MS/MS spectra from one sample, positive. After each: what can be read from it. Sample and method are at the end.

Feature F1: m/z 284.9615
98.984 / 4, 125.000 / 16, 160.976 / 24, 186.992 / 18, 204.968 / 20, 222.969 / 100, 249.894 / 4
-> C6H12Cl3O4P, seen as [M+H]+. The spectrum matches Tris(2-chloroethyl) phosphate, O=P(OCCCl)(OCCCl)OCCCl (MSI level 2). Belongs to Organic phosphoric acids and derivatives. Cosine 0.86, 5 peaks. Observed at 5.3 min.

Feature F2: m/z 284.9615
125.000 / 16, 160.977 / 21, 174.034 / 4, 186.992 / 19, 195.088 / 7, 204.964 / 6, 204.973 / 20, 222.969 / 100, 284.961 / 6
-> [M+H]+ of Tris(2-chloroethyl) phosphate (C6H12Cl3O4P); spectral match. O=P(OCCCl)(OCCCl)OCCCl. Class: Organic acids and derivatives / Organic phosphoric acids and derivatives. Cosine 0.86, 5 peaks. Observed at 7.3 min.

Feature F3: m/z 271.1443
198.127 / 6 (C14H16N+ (C2H3NO2 lost)), 204.892 / 6, 204.978 / 26, 226.122 / 75 (C15H16NO+ (CH3NO lost)), 227.117 / 5, 228.126 / 25 (C14H16N2O+•), 242.105 / 7, 243.149 / 100 (C15H19N2O+ (CO lost)), 251.939 / 4, 253.135 / 5, 255.113 / 37 (C15H15N2O2+ (CH4 lost)), 256.120 / 27 (C15H16N2O2+•), 271.144 / 87 (C16H19N2O2+ (precursor))
-> Ion C16H19N2O2+, likely [M+H]+ of C16H18N2O2; structure open. Estimated probability 0.90. Observed at 8.2 min.

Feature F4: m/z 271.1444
198.128 / 4 (C14H16N+ (C2H3NO2 lost)), 204.977 / 19, 215.154 / 5 (C14H19N2+ (C2O2 lost)), 226.122 / 89 (C15H16NO+ (CH3NO lost)), 228.126 / 25, 243.149 / 100 (C15H19N2O+ (CO lost)), 253.133 / 5 (C16H17N2O+ (H2O lost)), 255.112 / 23 (C15H15N2O2+ (CH4 lost)), 256.120 / 18 (C15H16N2O2+•), 271.144 / 59 (C16H19N2O2+ (precursor))
-> Ion C16H19N2O2+, likely [M+H]+ of C16H18N2O2; structure open. Estimated probability 0.91. Observed at 8.3 min.

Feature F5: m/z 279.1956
81.033 / 5 (C5H5O+), 95.898 / 6, 98.896 / 5, 103.864 / 4, 108.974 / 4, 118.123 / 5, 131.084 / 6, 132.035 / 6, 137.096 / 100 (C9H13O+), 141.044 / 5, 145.101 / 11 (C11H13+), 146.820 / 5, 149.023 / 25, 149.096 / 6 (C10H13O+), 149.941 / 5, 159.117 / 9 (C12H15+), 163.112 / 14 (C11H15O+), 164.854 / 5, 173.133 / 14 (C13H17+), 181.909 / 5, 183.117 / 6 (C14H15+ (C3H12O3 lost)), 191.143 / 14 (C13H19O+ (C4H8O2 lost)), 193.047 / 5, 201.126 / 6, 201.164 / 9 (C15H21+ (C2H6O3 lost)), 204.980 / 38, 214.208 / 5, 215.180 / 8 (C16H23+ (CH2O2 + H2O lost)), 219.174 / 7 (C15H23O+ (C2H4O2 lost)), 225.162 / 8, 233.189 / 16 (C16H25O+ (CH2O2 lost)), 243.174 / 26 (C17H23O+ (2 H2O lost)), 243.979 / 5, 258.158 / 5, 261.184 / 9 (C17H25O2+ (H2O lost)), 279.195 / 66 (C17H27O3+ (precursor))
-> Composition C17H27O3+; not identified further. Estimated probability 1.00. Observed at 9.1 min.

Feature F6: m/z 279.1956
119.086 / 5 (C9H11+), 137.096 / 100 (C9H13O+), 145.101 / 7 (C11H13+), 149.023 / 17, 149.096 / 6 (C10H13O+), 159.117 / 5 (C12H15+), 163.112 / 14 (C11H15O+), 173.132 / 15 (C13H17+), 175.112 / 7 (C12H15O+), 183.117 / 6 (C14H15+ (C3H12O3 lost)), 191.143 / 13 (C13H19O+ (C4H8O2 lost)), 195.088 / 5, 199.039 / 4, 201.164 / 8 (C15H21+ (C2H6O3 lost)), 204.981 / 23, 205.065 / 5, 215.180 / 9 (C16H23+ (CH2O2 + H2O lost)), 219.174 / 5 (C15H23O+ (C2H4O2 lost)), 225.163 / 9 (C17H21+ (3 H2O lost)), 233.154 / 4 (C15H21O2+ (C2H6O lost)), 233.190 / 15 (C16H25O+ (CH2O2 lost)), 243.174 / 18 (C17H23O+ (2 H2O lost)), 249.904 / 5, 261.185 / 10 (C17H25O2+ (H2O lost)), 274.272 / 5, 279.195 / 68 (C17H27O3+ (precursor))
-> Composition C17H27O3+; not identified further. Estimated probability 1.00. Observed at 9.1 min.

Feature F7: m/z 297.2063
95.943 / 6, 111.975 / 5, 131.950 / 5, 137.097 / 13 (C9H13O+), 137.849 / 6, 164.204 / 5, 165.909 / 7, 204.895 / 9, 204.981 / 48, 205.066 / 8, 211.883 / 6, 229.981 / 6, 232.922 / 6, 249.892 / 7, 251.907 / 8, 261.184 / 100 (C17H25O2+ (2 H2O lost)), 273.805 / 5, 275.852 / 6, 284.066 / 23, 289.010 / 6
-> Composition C17H29O4+; not identified further. This ion alone may not settle the call. Estimated probability 0.95. Observed at 9.1 min.

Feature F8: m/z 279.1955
133.101 / 5 (C10H13+), 137.096 / 100 (C9H13O+), 145.101 / 8 (C11H13+), 147.117 / 4 (C11H15+), 149.023 / 11, 149.096 / 4 (C10H13O+), 159.117 / 7 (C12H15+), 163.112 / 13 (C11H15O+), 173.132 / 17 (C13H17+), 175.112 / 5 (C12H15O+), 183.117 / 5 (C14H15+ (C3H12O3 lost)), 191.143 / 10 (C13H19O+ (C4H8O2 lost)), 201.127 / 8 (C14H17O+ (C3H10O2 lost)), 201.163 / 7 (C15H21+ (C2H6O3 lost)), 204.980 / 16, 215.179 / 13 (C16H23+ (CH2O2 + H2O lost)), 219.174 / 6 (C15H23O+ (C2H4O2 lost)), 225.163 / 6 (C17H21+ (3 H2O lost)), 233.189 / 16 (C16H25O+ (CH2O2 lost)), 243.174 / 18 (C17H23O+ (2 H2O lost)), 261.185 / 7 (C17H25O2+ (H2O lost)), 279.195 / 68 (C17H27O3+ (precursor))
-> Composition C17H27O3+; not identified further. Estimated probability 1.00. Observed at 9.1 min.

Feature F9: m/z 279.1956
133.101 / 6 (C10H13+), 137.096 / 100 (C9H13O+), 145.101 / 10 (C11H13+), 147.117 / 6 (C11H15+), 149.023 / 10, 151.112 / 4 (C10H15O+), 159.117 / 7 (C12H15+), 163.112 / 15 (C11H15O+), 173.132 / 15 (C13H17+), 175.112 / 6 (C12H15O+), 183.117 / 7 (C14H15+ (C3H12O3 lost)), 191.143 / 9 (C13H19O+ (C4H8O2 lost)), 201.127 / 9 (C14H17O+ (C3H10O2 lost)), 201.164 / 6 (C15H21+ (C2H6O3 lost)), 204.978 / 18, 205.063 / 4, 215.179 / 9 (C16H23+ (CH2O2 + H2O lost)), 219.174 / 4 (C15H23O+ (C2H4O2 lost)), 225.164 / 7 (C17H21+ (3 H2O lost)), 233.190 / 16 (C16H25O+ (CH2O2 lost)), 243.174 / 18 (C17H23O+ (2 H2O lost)), 261.185 / 7 (C17H25O2+ (H2O lost)), 279.195 / 74 (C17H27O3+ (precursor))
-> Composition C17H27O3+; not identified further. Estimated probability 1.00. Observed at 9.2 min.

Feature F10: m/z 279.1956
86.027 / 8, 91.104 / 7, 110.910 / 7, 121.948 / 7, 126.064 / 8, 136.070 / 6, 137.096 / 100 (C9H13O+), 143.146 / 7, 149.023 / 43, 161.207 / 9, 163.112 / 12 (C11H15O+), 173.132 / 18 (C13H17+), 188.186 / 7, 191.144 / 13 (C13H19O+ (C4H8O2 lost)), 197.967 / 9, 199.021 / 9, 201.164 / 10 (C15H21+ (C2H6O3 lost)), 201.771 / 7, 204.896 / 13, 204.981 / 53, 205.067 / 10, 215.180 / 10 (C16H23+ (CH2O2 + H2O lost)), 215.792 / 6, 216.970 / 8, 218.012 / 6, 220.915 / 7, 225.165 / 12, 233.189 / 22 (C16H25O+ (CH2O2 lost)), 236.108 / 8, 240.227 / 6, 243.173 / 26, 251.887 / 8, 261.186 / 12 (C17H25O2+ (H2O lost)), 265.096 / 7, 274.254 / 11, 279.195 / 68 (C17H27O3+ (precursor))
-> Composition C17H27O3+; not identified further. Estimated probability 0.99. Observed at 9.3 min.

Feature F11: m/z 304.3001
204.902 / 4, 204.987 / 24, 205.072 / 4, 212.237 / 100 (C14H30N+ (C7H8 lost)), 274.282 / 4, 284.067 / 12, 304.299 / 75 (C21H38N+ (precursor))
-> Composition C21H38N+; not identified further. Likely class: Benzene and substituted derivatives. Estimated probability 0.94. Observed at 11.9 min.

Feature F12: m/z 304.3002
76.075 / 5, 199.005 / 4, 204.990 / 18, 212.237 / 100 (C14H30N+ (C7H8 lost)), 284.066 / 11, 304.299 / 78 (C21H38N+ (precursor))
-> Composition C21H38N+; not identified further. Likely class: Benzene and substituted derivatives. Estimated probability 0.94. Observed at 12.0 min.

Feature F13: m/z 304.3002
76.075 / 6, 204.991 / 19, 212.237 / 100 (C14H30N+ (C7H8 lost)), 284.067 / 9, 304.299 / 81 (C21H38N+ (precursor))
-> Composition C21H38N+; not identified further. Likely class: Benzene and substituted derivatives. Estimated probability 0.97. Observed at 12.0 min.

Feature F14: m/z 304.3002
76.075 / 5, 91.054 / 5 (C7H7+), 204.992 / 17, 212.237 / 100 (C14H30N+ (C7H8 lost)), 284.066 / 7, 304.300 / 81 (C21H38N+ (precursor))
-> Composition C21H38N+; not identified further. Likely class: Benzene and substituted derivatives. Estimated probability 0.95. Observed at 12.1 min.

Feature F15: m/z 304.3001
70.010 / 5, 82.905 / 4, 98.023 / 5, 125.859 / 6, 143.819 / 5, 173.131 / 5, 195.087 / 5, 198.224 / 4, 199.001 / 4, 204.906 / 7, 204.990 / 34, 205.076 / 6, 212.237 / 100 (C14H30N+ (C7H8 lost)), 232.034 / 4, 249.900 / 5, 251.860 / 4, 274.027 / 4, 274.264 / 6, 284.066 / 19, 304.299 / 69 (C21H38N+ (precursor))
-> Composition C21H38N+; not identified further. Likely class: Benzene and substituted derivatives. Estimated probability 0.94. Observed at 12.3 min.

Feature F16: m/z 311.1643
135.044 / 100 (C8H7O2+ methylenedioxybenzyl or methoxybenzoyl), 161.096 / 41 (C11H13O+ from *C(=O)c1ccc(C(C)(C)C)cc1), 204.989 / 13, 284.066 / 7
-> Best structure, with high confidence: Avobenzone, COc1ccc(C(=O)CC(=O)c2ccc(C(C)(C)C)cc2)cc1 (C20H22O3, [M+H]+). Likely class: Linear 1,3-diarylpropanoids. Estimated probability 0.93. Observed at 13.9 min.
Candidates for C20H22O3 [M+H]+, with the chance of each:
- Avobenzone, COc1ccc(C(=O)CC(=O)c2ccc(C(C)(C)C)cc2)cc1 0.93
- other 0.07

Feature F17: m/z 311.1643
135.044 / 100 (C8H7O2+ methylenedioxybenzyl or methoxybenzoyl), 161.096 / 38 (C11H13O+ from *C(=O)c1ccc(C(C)(C)C)cc1), 204.988 / 11, 284.067 / 6
-> Best structure, with high confidence: Avobenzone, COc1ccc(C(=O)CC(=O)c2ccc(C(C)(C)C)cc2)cc1 (C20H22O3, [M+H]+). Likely class: Linear 1,3-diarylpropanoids. Estimated probability 0.93. Observed at 13.9 min.
Candidates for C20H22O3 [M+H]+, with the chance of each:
- Avobenzone, COc1ccc(C(=O)CC(=O)c2ccc(C(C)(C)C)cc2)cc1 0.93
- other 0.07

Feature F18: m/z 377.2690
187.148 / 9 (C14H19+), 201.164 / 20 (C15H21+), 204.917 / 7, 204.981 / 5, 205.002 / 29, 205.087 / 6 (C12H13O3+), 225.162 / 5, 243.210 / 12 (C18H27+), 249.886 / 7, 257.226 / 10 (C19H29+), 267.211 / 64 (C20H27+), 284.067 / 18, 285.221 / 100 (C20H29O+ (C3H8O3 lost)), 329.009 / 6, 335.027 / 6, 361.824 / 4, 364.170 / 5, 377.269 / 7 (C23H37O4+ (precursor))
-> Composition C23H37O4+; not identified further. Estimated probability 1.00. Observed at 18.2 min.

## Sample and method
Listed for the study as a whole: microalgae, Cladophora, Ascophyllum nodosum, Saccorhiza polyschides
MS platform: LTQ Orbitrap
Preparation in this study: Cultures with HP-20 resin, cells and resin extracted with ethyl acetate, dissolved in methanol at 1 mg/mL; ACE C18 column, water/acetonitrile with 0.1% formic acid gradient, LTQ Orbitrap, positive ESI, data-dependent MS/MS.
Sample: strain: CCAP 849-6; material: microalgal culture extract; extract: ethyl acetate
Title: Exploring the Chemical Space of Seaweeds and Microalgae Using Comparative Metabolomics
